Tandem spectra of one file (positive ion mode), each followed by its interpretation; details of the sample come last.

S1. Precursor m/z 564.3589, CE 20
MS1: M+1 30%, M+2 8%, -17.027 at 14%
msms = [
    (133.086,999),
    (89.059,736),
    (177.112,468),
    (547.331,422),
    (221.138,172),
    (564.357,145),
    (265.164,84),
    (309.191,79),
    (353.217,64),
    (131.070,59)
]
Formula C24H50O13, ion [M+NH4]+. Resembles dodecaethylene glycol (OCCOCCOCCOCCOCCOCCOCCOCCOCCOCCOCCOCCO) but not peak for peak; possibly an isomer. Retention time: 10.5 min.
Assigned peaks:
- 564.357 = C24H54NO13+ (precursor)
- 547.331 = C24H51O13+ loss of NH3
- 309.191 = C14H29O7+
- 265.164 = C12H25O6+
- 221.138 = C10H21O5+
- 177.112 = C8H17O4+
- 133.086 = C6H13O3+
- 131.070 = C6H11O3+
- 89.059 = C4H9O2+

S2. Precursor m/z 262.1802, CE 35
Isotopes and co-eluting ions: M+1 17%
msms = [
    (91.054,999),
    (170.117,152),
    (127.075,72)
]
The ion is C16H24NO2+. Retention time: 9.8 min.
Assigned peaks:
- 170.117 = C9H16NO2+ loss of C7H8
- 127.075 = C7H11O2+
- 91.054 = C7H7+

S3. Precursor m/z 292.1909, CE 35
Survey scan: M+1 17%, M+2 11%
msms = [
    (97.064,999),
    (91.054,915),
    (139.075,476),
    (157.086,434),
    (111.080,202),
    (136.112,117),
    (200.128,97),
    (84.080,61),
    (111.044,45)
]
Ion formula probably C17H26NO3+. Retention time: 9.9 min.
Assigned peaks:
- 200.128 = C10H18NO3+ loss of C7H8
- 157.086 = C8H13O3+
- 139.075 = C8H11O2+
- 136.112 = C9H14N+
- 111.080 = C7H11O+
- 111.044 = C6H7O2+
- 97.064 = C6H9O+
- 91.054 = C7H7+
- 84.080 = C5H10N+

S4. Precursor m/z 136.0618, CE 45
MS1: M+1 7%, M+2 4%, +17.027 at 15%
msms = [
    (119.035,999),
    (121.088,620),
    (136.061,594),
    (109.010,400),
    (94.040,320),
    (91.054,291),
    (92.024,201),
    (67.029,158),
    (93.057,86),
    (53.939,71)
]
The ion is C5H6N5+. Likely class: Imidazopyrimidines. Retention time: 9.3 min.
Assigned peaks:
- 136.061 = C5H6N5+ (precursor)
- 119.035 = C5H3N4+ loss of NH3
- 94.040 = C4H4N3+ loss of CH2N2
- 92.024 = C4H2N3+ loss of CH4N2
- 67.029 = C3H3N2+ loss of C2H3N3

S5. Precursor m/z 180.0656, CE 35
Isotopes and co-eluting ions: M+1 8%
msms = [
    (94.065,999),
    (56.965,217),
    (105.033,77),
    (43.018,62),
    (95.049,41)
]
[M+H]+ of C9H9NO3. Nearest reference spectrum 4-Acetamidobenzoic acid, CC(=O)Nc1ccc(C(=O)O)cc1; the fit is partial, so an isomer is as likely. (Benzenoids / Benzene and substituted derivatives). Retention time: 10.0 min.
Assigned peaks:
- 94.065 = C6H8N+ loss of C3H2O3
- 43.018 = C2H3O+

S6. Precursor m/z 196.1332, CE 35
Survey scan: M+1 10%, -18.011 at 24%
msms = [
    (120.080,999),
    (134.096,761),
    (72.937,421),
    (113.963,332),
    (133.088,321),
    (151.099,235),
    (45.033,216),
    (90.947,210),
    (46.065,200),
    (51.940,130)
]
The ion is C11H18NO2+. Likely class: Benzene and substituted derivatives. Retention time: 9.4 min.
Assigned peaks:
- 151.099 = C9H13NO+•
- 134.096 = C9H12N+ loss of C2H6O2
- 120.080 = C8H10N+ loss of C3H8O2
- 46.065 = C2H8N+
- 45.033 = C2H5O+

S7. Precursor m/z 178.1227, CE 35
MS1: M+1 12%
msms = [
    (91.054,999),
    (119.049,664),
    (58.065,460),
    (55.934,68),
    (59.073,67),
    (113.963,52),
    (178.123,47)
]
The ion is C11H16NO+. Retention time: 8.5 min.
Assigned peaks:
- 178.123 = C11H16NO+ (precursor)
- 119.049 = C8H7O+ loss of C3H9N
- 91.054 = C7H7+ loss of C4H9NO
- 58.065 = C3H8N+
Ranked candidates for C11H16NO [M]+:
- (3-formylphenyl)methyl-trimethylazanium, C[N+](C)(C)Cc1cccc(C=O)c1 (0.34)
- (2-formylphenyl)methyl-trimethylazanium, C[N+](C)(C)Cc1ccccc1C=O (0.27)
- trimethyl(phenacyl)azanium, C[N+](C)(C)CC(=O)c1ccccc1 (0.16)
- (4-formylphenyl)methyl-trimethylazanium, C[N+](C)(C)Cc1ccc(C=O)cc1 (0.04)
- not listed (0.19)

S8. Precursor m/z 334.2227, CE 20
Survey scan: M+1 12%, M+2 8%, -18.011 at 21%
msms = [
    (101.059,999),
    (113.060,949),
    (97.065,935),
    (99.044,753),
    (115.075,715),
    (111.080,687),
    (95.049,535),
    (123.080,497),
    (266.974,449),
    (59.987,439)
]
The ion is C16H32NO6+. This ion alone may not settle the call. Retention time: 10.8 min.
Assigned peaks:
- 123.080 = C8H11O+
- 115.075 = C6H11O2+
- 113.060 = C6H9O2+
- 111.080 = C7H11O+
- 101.059 = C5H9O2+
- 99.044 = C5H7O2+
- 97.065 = C6H9O+
- 95.049 = C6H7O+

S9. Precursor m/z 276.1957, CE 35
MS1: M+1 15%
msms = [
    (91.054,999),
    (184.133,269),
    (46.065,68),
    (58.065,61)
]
The ion is C17H26NO2+. Likely class: Benzene and substituted derivatives. Retention time: 10.1 min.
Assigned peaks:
- 184.133 = C10H18NO2+ loss of C7H8
- 91.054 = C7H7+
- 58.065 = C3H8N+
- 46.065 = C2H8N+

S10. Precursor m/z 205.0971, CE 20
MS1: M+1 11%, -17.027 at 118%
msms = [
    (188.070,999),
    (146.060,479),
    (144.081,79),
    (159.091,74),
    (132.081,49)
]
Putatively Tryptophan (C11H12N2O2, [M+H]+): c12ccccc1c(CC(N)C(=O)O)c[nH]2 Alternative with the same formula: O=C(O)CNCc1c[nH]c2ccccc12. Class: Organoheterocyclic compounds > Indoles and derivatives. Retention time: 9.1 min.
Assigned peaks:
- 188.070 = C11H10NO2+ loss of NH3
- 159.091 = C10H11N2+ loss of CH2O2
- 146.060 = C9H8NO+ loss of C2H5NO
- 144.081 = C10H10N+ loss of CH3NO2
- 132.081 = C9H10N+ loss of C2H3NO2

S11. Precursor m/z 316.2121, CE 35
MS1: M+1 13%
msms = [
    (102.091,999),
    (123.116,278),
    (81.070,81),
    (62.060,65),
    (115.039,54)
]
Likely formula C16H29NO5 ([M+H]+, ion C16H30NO5+). Likely class: Fatty Acyls. Retention time: 9.8 min.
Assigned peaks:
- 123.116 = C9H15+
- 115.039 = C5H7O3+
- 102.091 = C5H12NO+
- 81.070 = C6H9+
- 62.060 = C2H8NO+
Ranked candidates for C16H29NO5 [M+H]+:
- COC(=O)CCC(=O)OCCN1C(C)(C)CC(O)CC1(C)C (0.11)
- CC1(C)CC(OC(=O)CCCC(=O)O)CC(C)(C)N1CCO (in silico) (0.03)
- COC(=O)CCC(=O)OC1CC(C)(C)N(CCO)C(C)(C)C1 (in silico) (0.03)
- not listed (0.83)

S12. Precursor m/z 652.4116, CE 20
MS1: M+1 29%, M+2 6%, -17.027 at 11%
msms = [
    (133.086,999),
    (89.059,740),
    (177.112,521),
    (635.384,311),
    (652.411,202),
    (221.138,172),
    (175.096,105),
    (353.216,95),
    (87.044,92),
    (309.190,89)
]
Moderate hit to HO-PEG14-OH, OCCOCCOCCOCCOCCOCCOCCOCCOCCOCCOCCOCCOCCOCCO; C28H58O15 as [M+NH4]+. The formula is firmer than the structure. Retention time: 10.7 min.
Assigned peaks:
- 652.411 = C28H62NO15+ (precursor)
- 353.216 = C16H33O8+
- 221.138 = C10H21O5+
- 177.112 = C8H17O4+
- 175.096 = C8H15O4+
- 133.086 = C6H13O3+
- 89.059 = C4H9O2+
- 87.044 = C4H7O2+

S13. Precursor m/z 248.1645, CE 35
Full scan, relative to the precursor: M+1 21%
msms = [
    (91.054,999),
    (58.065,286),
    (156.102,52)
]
The ion is C15H22NO2+. Likely class: Benzene and substituted derivatives. Retention time: 9.4 min.
Assigned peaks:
- 156.102 = C8H14NO2+ loss of C7H8
- 91.054 = C7H7+
- 58.065 = C3H8N+

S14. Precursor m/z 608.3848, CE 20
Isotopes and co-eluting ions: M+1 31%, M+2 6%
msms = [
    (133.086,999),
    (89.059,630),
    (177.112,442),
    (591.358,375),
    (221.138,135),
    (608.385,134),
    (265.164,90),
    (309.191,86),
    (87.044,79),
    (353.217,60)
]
Formula C26H54O14, ion [M+NH4]+. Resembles HO-PEG13-OH (C(COCCOCCOCCOCCOCCOCCOCCOCCOCCOCCOCCO)OCCO) but not peak for peak; possibly an isomer. Retention time: 10.6 min.
Assigned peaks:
- 608.385 = C26H58NO14+ (precursor)
- 309.191 = C14H29O7+
- 265.164 = C12H25O6+
- 221.138 = C10H21O5+
- 177.112 = C8H17O4+
- 133.086 = C6H13O3+
- 89.059 = C4H9O2+
- 87.044 = C4H7O2+

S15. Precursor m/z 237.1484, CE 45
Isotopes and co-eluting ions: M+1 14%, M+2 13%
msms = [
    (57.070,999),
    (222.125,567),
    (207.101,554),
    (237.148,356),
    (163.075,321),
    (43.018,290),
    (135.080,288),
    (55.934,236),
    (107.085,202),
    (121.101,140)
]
The ion is C14H21O3+. Retention time: 10.8 min.
Assigned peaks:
- 237.148 = C14H21O3+ (precursor)
- 222.125 = C13H18O3+•
- 207.101 = C12H15O3+ loss of C2H6
- 163.075 = C10H11O2+ loss of C4H10O
- 135.080 = C9H11O+
- 121.101 = C9H13+
- 107.085 = C8H11+
- 57.070 = C4H9+
- 43.018 = C2H3O+

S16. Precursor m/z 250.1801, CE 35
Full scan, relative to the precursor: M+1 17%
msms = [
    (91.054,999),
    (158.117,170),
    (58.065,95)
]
Likely formula C15H24NO2 ([M]+, ion C15H24NO2+). Likely class: Benzene and substituted derivatives. Retention time: 9.9 min.
Assigned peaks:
- 158.117 = C8H16NO2+ loss of C7H8
- 91.054 = C7H7+
- 58.065 = C3H8N+
Ranked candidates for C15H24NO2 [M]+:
- C[N+](C)(CCCCCC(=O)O)Cc1ccccc1 (in silico) (0.23)
- not listed (0.77)

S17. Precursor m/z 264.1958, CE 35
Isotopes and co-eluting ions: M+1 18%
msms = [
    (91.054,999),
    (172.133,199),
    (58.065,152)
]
Likely formula C16H26NO2 ([M]+, ion C16H26NO2+). Likely class: Benzene and substituted derivatives. Retention time: 10.2 min.
Assigned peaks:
- 172.133 = C9H18NO2+ loss of C7H8
- 91.054 = C7H7+
- 58.065 = C3H8N+
Ranked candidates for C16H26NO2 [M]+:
- C[N+](C)(CCCCCCC(=O)O)Cc1ccccc1 (in silico) (0.18)
- not listed (0.82)

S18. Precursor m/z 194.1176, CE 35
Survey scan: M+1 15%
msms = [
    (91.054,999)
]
The ion is C11H16NO2+. Retention time: 8.8 min.
Assigned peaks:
- 91.054 = C7H7+

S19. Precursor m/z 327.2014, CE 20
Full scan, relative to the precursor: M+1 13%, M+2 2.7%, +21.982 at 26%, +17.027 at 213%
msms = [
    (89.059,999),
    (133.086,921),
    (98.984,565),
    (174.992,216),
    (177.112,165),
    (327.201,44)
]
Best structure, with high confidence: heptaethylene glycol, OCCOCCOCCOCCOCCOCCOCCO (C14H30O8, [M+H]+). Likely class: Organooxygen compounds. Retention time: 10.0 min.
Assigned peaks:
- 327.201 = C14H31O8+ (precursor)
- 177.112 = C8H17O4+ (*CCOCCOCCOCCO)
- 133.086 = C6H13O3+ (*CCOCCOCCO)
- 89.059 = C4H9O2+ (*CCOCCO)
Ranked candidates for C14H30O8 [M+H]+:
- heptaethylene glycol, OCCOCCOCCOCCOCCOCCOCCO (0.95)
- not listed (0.05)

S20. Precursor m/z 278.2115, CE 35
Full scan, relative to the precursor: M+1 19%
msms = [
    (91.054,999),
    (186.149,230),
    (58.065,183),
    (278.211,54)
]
Likely formula C17H28NO2 ([M]+, ion C17H28NO2+). Retention time: 10.5 min.
Assigned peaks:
- 278.211 = C17H28NO2+ (precursor)
- 186.149 = C10H20NO2+ loss of C7H8
- 91.054 = C7H7+
- 58.065 = C3H8N+
Ranked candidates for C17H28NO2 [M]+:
- C[N+](C)(CCCCCCCC(=O)O)Cc1ccccc1 (in silico) (0.12)
- CCOC(=O)CCCCC[N+](C)(C)Cc1ccccc1 (in silico) (0.06)
- not listed (0.82)

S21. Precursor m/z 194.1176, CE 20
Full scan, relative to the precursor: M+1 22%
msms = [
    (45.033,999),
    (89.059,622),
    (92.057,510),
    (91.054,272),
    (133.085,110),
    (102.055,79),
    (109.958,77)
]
The ion is C11H16NO2+. Retention time: 8.8 min.
Assigned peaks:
- 102.055 = C4H8NO2+ loss of C7H8
- 91.054 = C7H7+
- 45.033 = C2H5O+

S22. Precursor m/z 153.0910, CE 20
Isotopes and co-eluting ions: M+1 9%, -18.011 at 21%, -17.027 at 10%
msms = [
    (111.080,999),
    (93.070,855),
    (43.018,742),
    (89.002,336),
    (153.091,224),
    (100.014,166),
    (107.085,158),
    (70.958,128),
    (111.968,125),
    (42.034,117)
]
The ion is C9H13O2+. Retention time: 10.8 min.
Assigned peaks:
- 153.091 = C9H13O2+ (precursor)
- 111.080 = C7H11O+ loss of C2H2O
- 107.085 = C8H11+ loss of CH2O2
- 93.070 = C7H9+ loss of C2H4O2
- 43.018 = C2H3O+

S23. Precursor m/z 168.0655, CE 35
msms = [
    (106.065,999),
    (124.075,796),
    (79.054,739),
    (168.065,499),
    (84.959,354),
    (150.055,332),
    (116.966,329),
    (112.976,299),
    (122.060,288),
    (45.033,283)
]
The ion is C8H10NO3+. Retention time: 10.6 min.
Assigned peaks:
- 168.065 = C8H10NO3+ (precursor)
- 150.055 = C8H8NO2+ loss of H2O
- 124.075 = C7H10NO+ loss of CO2
- 122.060 = C7H8NO+ loss of CH2O2
- 106.065 = C7H8N+ loss of CH2O3
- 79.054 = C6H7+ loss of C2H3NO3
- 45.033 = C2H5O+

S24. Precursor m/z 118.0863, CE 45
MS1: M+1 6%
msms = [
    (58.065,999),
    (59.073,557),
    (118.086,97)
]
The ion is C5H12NO2+. Likely class: Carboxylic acids and derivatives. Retention time: 4.5 min.
Assigned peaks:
- 118.086 = C5H12NO2+ (precursor)
- 58.065 = C3H8N+ loss of C2H4O2

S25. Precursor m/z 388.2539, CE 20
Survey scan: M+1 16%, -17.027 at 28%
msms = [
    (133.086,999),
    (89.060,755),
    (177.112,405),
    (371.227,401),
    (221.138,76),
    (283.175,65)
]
Best structure, with high confidence: Octaethylene glycol, OCCOCCOCCOCCOCCOCCOCCOCCO (C16H34O9, [M+NH4]+). Likely class: Organooxygen compounds. Retention time: 10.1 min.
Assigned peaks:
- 371.227 = C16H35O9+ loss of NH3
- 283.175 = C12H27O7+ (*OCCOCCOCCOCCOCCOCCO)
- 177.112 = C8H17O4+ (*CCOCCOCCOCCO)
- 133.086 = C6H13O3+ (*CCOCCOCCO)
- 89.060 = C4H9O2+ (*CCOCCO)
Ranked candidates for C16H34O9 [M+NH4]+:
- Octaethylene glycol, OCCOCCOCCOCCOCCOCCOCCOCCO (0.91)
- not listed (0.09)

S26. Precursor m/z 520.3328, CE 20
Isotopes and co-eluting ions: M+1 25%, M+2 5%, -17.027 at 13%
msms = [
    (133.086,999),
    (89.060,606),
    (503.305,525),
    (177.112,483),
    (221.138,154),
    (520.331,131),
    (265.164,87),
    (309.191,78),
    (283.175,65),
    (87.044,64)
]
C22H46O12, [M+NH4]+: undecaethylene glycol or an isomer (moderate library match). OCCOCCOCCOCCOCCOCCOCCOCCOCCOCCOCCO. Belongs to Organooxygen compounds. Retention time: 10.5 min.
Assigned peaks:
- 520.331 = C22H50NO12+ (precursor)
- 503.305 = C22H47O12+ loss of NH3
- 221.138 = C10H21O5+
- 177.112 = C8H17O4+
- 133.086 = C6H13O3+
- 89.060 = C4H9O2+
- 87.044 = C4H7O2+

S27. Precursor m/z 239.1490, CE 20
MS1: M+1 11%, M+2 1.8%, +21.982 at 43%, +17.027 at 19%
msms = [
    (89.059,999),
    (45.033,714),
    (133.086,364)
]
The ion is C10H23O6+. Likely class: Organooxygen compounds. Retention time: 9.5 min.
Assigned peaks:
- 133.086 = C6H13O3+
- 89.059 = C4H9O2+
- 45.033 = C2H5O+

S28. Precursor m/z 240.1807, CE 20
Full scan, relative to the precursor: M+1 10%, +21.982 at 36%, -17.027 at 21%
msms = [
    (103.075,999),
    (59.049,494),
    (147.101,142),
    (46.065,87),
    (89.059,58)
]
Best structure, with high confidence: Tetraglyme, COCCOCCOCCOCCOC (C10H22O5, [M+NH4]+). Likely class: Organooxygen compounds. Retention time: 10.5 min.
Assigned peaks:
- 147.101 = C7H15O3+ (*CCOCCOCCOC)
- 103.075 = C5H11O2+ (*CCOCCOC)
- 89.059 = C4H9O2+ (*COCCOC)
- 59.049 = C3H7O+
Ranked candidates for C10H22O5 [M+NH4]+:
- Tetraglyme, COCCOCCOCCOCCOC (0.97)
- not listed (0.03)

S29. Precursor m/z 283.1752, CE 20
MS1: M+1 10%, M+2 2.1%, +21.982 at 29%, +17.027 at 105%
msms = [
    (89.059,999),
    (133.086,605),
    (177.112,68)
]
[M+H]+ of Hexaethylene glycol (C12H26O7); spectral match. OCCOCCOCCOCCOCCOCCO. Class: Organooxygen compounds. Retention time: 9.8 min.
Assigned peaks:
- 177.112 = C8H17O4+ (*CCOCCOCCOCCO)
- 133.086 = C6H13O3+ (*CCOCCOCCO)
- 89.059 = C4H9O2+ (*CCOCCO)

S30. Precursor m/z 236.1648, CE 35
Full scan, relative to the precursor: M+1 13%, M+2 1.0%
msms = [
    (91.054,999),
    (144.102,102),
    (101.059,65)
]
Likely formula C14H22NO2 ([M]+, ion C14H22NO2+). Retention time: 9.5 min.
Assigned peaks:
- 144.102 = C7H14NO2+ loss of C7H8
- 101.059 = C5H9O2+
- 91.054 = C7H7+
Ranked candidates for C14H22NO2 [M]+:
- C[N+](C)(CCCCC(=O)O)Cc1ccccc1 (in silico) (0.17)
- not listed (0.83)

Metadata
Species: Homo sapiens
Acquired on: Thermo Orbitrap Fusion Lumos Tribrid
Sample: material: CAR-T cells; method: reversed-phase positive mode; health: leukemia, short-term responder to CD19 CAR T therapy; treatment: untreated control; outcome: Short term responders
Study: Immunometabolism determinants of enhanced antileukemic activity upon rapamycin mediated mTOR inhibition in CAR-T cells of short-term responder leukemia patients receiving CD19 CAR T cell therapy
